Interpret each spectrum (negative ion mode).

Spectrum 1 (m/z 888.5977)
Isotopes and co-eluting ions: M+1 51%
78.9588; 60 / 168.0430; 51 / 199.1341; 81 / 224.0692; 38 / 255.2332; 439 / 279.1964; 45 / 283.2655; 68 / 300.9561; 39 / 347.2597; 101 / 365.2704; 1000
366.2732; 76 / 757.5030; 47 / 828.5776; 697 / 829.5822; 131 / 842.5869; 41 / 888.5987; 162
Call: Lipid PC 38:3;O2 (C46H86NO10P, [M+HCOO]-); chains and positions are not fixed. It comes off at 458 s. Collision energy 28.
Annotated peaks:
  78.9588 O3P-
  168.0430 C4H11NO4P-
  199.1341 C11H19O3-
  255.2332 C16H31O2-
  279.1964 C17H27O3-
  283.2655 C18H35O2-
  347.2597 C22H35O3-
  365.2704 C22H37O4-
  757.5030 C41H74O10P- (C6H13NO2 lost)
  828.5776 C45H83NO10P- (C2H4O2 lost)
  888.5987 C47H87NO12P- (precursor)

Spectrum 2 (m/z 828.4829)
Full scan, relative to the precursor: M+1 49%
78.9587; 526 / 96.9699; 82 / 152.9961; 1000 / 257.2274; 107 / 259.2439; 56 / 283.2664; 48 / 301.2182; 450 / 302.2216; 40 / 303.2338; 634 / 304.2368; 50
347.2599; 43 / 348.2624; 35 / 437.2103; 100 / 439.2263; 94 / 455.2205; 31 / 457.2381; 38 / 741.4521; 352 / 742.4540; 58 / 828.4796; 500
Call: Level 3: PS 20:4_20:5 | C46H72NO10P | [M-H]-. It comes off at 454 s. Collision energy 28.
Annotated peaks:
  78.9587 O3P-
  96.9699 H2O4P-
  152.9961 C3H6O5P-
  257.2274 C19H29-
  259.2439 C19H31-
  301.2182 C20H29O2-
  303.2338 C20H31O2-
  347.2599 C22H35O3-
  437.2103 C23H34O6P-
  439.2263 C23H36O6P-
  741.4521 C43H66O8P- (C3H5NO2 lost)
  828.4796 C46H71NO10P- (precursor)

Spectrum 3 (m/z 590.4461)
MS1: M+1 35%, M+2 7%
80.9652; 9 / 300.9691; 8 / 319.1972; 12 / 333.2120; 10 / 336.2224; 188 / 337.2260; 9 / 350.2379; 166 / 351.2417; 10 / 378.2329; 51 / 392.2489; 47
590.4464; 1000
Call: Ion formula probably C32H64NO6S-. It comes off at 458 s. Collision energy 28.
Annotated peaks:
  80.9652 HO3S-
  333.2120 C17H33O4S-
  336.2224 C16H34NO4S-
  350.2379 C17H36NO4S-
  378.2329 C18H36NO5S-
  392.2489 C19H38NO5S- (C13H26O lost)
  590.4464 C32H64NO6S- (precursor)

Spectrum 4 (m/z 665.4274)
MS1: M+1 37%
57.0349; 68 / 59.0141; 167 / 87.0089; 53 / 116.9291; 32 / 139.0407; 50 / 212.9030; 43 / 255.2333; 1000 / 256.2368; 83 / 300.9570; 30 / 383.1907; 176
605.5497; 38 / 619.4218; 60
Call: The ion is C37H61O10-. It comes off at 460 s. Collision energy 28.
Annotated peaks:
  57.0349 C3H5O-
  59.0141 C2H3O2-
  87.0089 C3H3O3-
  139.0407 C7H7O3-
  255.2333 C16H31O2-
  619.4218 C36H59O8- (CH2O2 lost)

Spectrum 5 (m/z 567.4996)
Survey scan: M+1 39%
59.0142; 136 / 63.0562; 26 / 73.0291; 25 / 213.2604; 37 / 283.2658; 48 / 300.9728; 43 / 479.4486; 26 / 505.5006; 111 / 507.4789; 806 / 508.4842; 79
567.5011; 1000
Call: The ion is C35H67O5-. It comes off at 455 s. Collision energy 28.
Annotated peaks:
  59.0142 C2H3O2-
  283.2658 C18H35O2-
  505.5006 C34H65O2- (CH2O3 lost)
  507.4789 C33H63O3- (C2H4O2 lost)
  567.5011 C35H67O5- (precursor)

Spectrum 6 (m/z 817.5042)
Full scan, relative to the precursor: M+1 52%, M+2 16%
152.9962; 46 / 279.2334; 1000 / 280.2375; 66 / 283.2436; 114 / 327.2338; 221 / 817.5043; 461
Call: Fragments are those of a phosphatidylglycerol (or its isomer BMP). Mass fits PG 18:2_22:6, C46H75O10P, as [M-H]-. It comes off at 454 s. Collision energy 28.
Annotated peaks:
  152.9962 C3H6O5P-
  279.2334 C18H31O2-
  283.2436 C21H31-
  327.2338 C22H31O2-
  817.5043 C46H74O10P- (precursor)

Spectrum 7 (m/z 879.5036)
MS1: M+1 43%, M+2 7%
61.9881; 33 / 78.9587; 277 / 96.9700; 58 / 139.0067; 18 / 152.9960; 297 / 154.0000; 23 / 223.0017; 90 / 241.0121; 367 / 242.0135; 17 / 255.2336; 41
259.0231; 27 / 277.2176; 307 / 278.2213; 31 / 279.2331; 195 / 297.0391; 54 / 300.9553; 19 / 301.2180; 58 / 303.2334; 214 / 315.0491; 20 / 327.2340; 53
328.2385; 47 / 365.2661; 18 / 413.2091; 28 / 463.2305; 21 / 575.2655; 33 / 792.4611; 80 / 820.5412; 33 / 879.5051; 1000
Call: Level 3: PI 18:3_20:4 | C47H77O13P | [M-H]-. It comes off at 458 s. Collision energy 28.
Annotated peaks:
  78.9587 O3P-
  96.9700 H2O4P-
  152.9960 C3H6O5P-
  223.0017 C6H8O7P-
  241.0121 C6H10O8P-
  255.2336 C16H31O2-
  259.0231 C6H12O9P-
  277.2176 C18H29O2-
  279.2331 C18H31O2-
  297.0391 C9H14O9P-
  301.2180 C20H29O2-
  303.2334 C20H31O2-
  315.0491 C9H16O10P-
  327.2340 C22H31O2-
  413.2091 C21H34O6P-
  575.2655 C27H44O11P-
  792.4611 C43H69O11P-•
  879.5051 C47H76O13P- (precursor)

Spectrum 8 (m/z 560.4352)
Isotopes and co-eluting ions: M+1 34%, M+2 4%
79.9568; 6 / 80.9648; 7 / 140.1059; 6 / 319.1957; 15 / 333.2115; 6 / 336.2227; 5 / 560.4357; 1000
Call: Ion C31H62NO5S-, likely [M-H]- of C31H63NO5S; structure open. It comes off at 460 s. Collision energy 28.
Annotated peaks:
  80.9648 HO3S-
  319.1957 C16H31O4S-
  333.2115 C17H33O4S-
  336.2227 C16H34NO4S-
  560.4357 C31H62NO5S- (precursor)
Chance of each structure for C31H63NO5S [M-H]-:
  3-hydroxy-2-(pentadecanoylamino)hexadecane-1-sulfonic acid, CCCCCCCCCCCCCCC(=O)NC(CS(=O)(=O)O)C(O)CCCCCCCCCCCCC 0.30
  CC(C)CCCCCCCCCCCC(=O)NC(CS(=O)(=O)O)C(O)CCCCCCCCCCC(C)C (in silico) 0.03
  something else 0.67

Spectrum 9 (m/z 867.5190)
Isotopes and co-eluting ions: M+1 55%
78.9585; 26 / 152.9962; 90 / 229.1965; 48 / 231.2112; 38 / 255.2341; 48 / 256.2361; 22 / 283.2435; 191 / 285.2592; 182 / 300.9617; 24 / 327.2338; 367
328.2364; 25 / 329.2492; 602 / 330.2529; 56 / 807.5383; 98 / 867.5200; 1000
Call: [M-H]- of PG 22:5_22:6, C50H77O10P (rule-based lipid annotation). Chain lengths come from the fragments; sn-positions and double-bond positions are open. It comes off at 459 s. Collision energy 28.
Annotated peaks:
  78.9585 O3P-
  152.9962 C3H6O5P-
  229.1965 C17H25-
  255.2341 C16H31O2-
  283.2435 C21H31-
  285.2592 C21H33-
  327.2338 C22H31O2-
  329.2492 C22H33O2-
  867.5200 C50H76O10P- (precursor)

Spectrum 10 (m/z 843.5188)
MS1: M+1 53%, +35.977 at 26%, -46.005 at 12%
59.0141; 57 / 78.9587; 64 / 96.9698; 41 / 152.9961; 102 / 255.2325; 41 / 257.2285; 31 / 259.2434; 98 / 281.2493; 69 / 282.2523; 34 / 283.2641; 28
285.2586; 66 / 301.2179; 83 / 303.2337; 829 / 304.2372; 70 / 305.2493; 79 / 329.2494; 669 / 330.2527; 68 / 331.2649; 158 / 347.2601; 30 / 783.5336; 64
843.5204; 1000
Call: [M-H]- of PG 20:4_22:5, C48H77O10P (rule-based lipid annotation). It comes off at 457 s. Collision energy 28.
Annotated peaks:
  59.0141 C2H3O2-
  78.9587 O3P-
  96.9698 H2O4P-
  152.9961 C3H6O5P-
  255.2325 C16H31O2-
  259.2434 C19H31-
  281.2493 C18H33O2-
  285.2586 C21H33-
  301.2179 C20H29O2-
  303.2337 C20H31O2-
  305.2493 C20H33O2-
  329.2494 C22H33O2-
  331.2649 C22H35O2-
  843.5204 C48H76O10P- (precursor)

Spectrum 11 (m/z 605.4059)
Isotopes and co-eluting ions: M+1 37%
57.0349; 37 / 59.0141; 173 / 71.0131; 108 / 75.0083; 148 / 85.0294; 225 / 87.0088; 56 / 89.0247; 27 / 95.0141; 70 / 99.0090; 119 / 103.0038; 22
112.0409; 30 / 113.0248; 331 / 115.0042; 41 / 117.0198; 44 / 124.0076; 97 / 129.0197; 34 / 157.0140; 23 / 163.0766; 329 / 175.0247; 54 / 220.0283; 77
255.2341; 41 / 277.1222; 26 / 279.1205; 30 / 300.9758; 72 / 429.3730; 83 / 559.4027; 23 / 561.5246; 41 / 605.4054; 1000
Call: The ion is C35H57O8-. It comes off at 455 s. Collision energy 28.
Annotated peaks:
  57.0349 C3H5O-
  59.0141 C2H3O2-
  71.0131 C3H3O2-
  75.0083 C2H3O3-
  85.0294 C4H5O2-
  87.0088 C3H3O3-
  89.0247 C3H5O3-
  95.0141 C5H3O2-
  99.0090 C4H3O3-
  103.0038 C3H3O4-
  113.0248 C5H5O3-
  115.0042 C4H3O4-
  117.0198 C4H5O4-
  129.0197 C5H5O4-
  157.0140 C6H5O5-
  163.0766 C10H11O2-
  175.0247 C6H7O6-
  255.2341 C16H31O2-
  429.3730 C29H49O2- (C6H8O6 lost)
  559.4027 C34H55O6- (CH2O2 lost)
  605.4054 C35H57O8- (precursor)

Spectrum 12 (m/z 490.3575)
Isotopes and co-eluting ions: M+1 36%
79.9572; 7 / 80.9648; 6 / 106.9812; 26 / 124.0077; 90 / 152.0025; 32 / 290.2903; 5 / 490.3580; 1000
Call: Ion C26H52NO5S-, likely [M-H]- of C26H53NO5S; structure open. It comes off at 455 s. Collision energy 28.
Annotated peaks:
  80.9648 HO3S-
  106.9812 C2H3O3S-
  124.0077 C2H6NO3S-
  152.0025 C3H6NO4S-
  490.3580 C26H52NO5S- (precursor)
Chance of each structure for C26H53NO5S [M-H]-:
  CCCCCCCCCCCCCCCCCCCCCCC(O)C(=O)NCCS(=O)(=O)O (in silico) 0.17
  something else 0.83

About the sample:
Organism or sample type: Mus musculus
Mass spectrometer: Thermo Q Exactive HF hybrid Orbitrap
Preparation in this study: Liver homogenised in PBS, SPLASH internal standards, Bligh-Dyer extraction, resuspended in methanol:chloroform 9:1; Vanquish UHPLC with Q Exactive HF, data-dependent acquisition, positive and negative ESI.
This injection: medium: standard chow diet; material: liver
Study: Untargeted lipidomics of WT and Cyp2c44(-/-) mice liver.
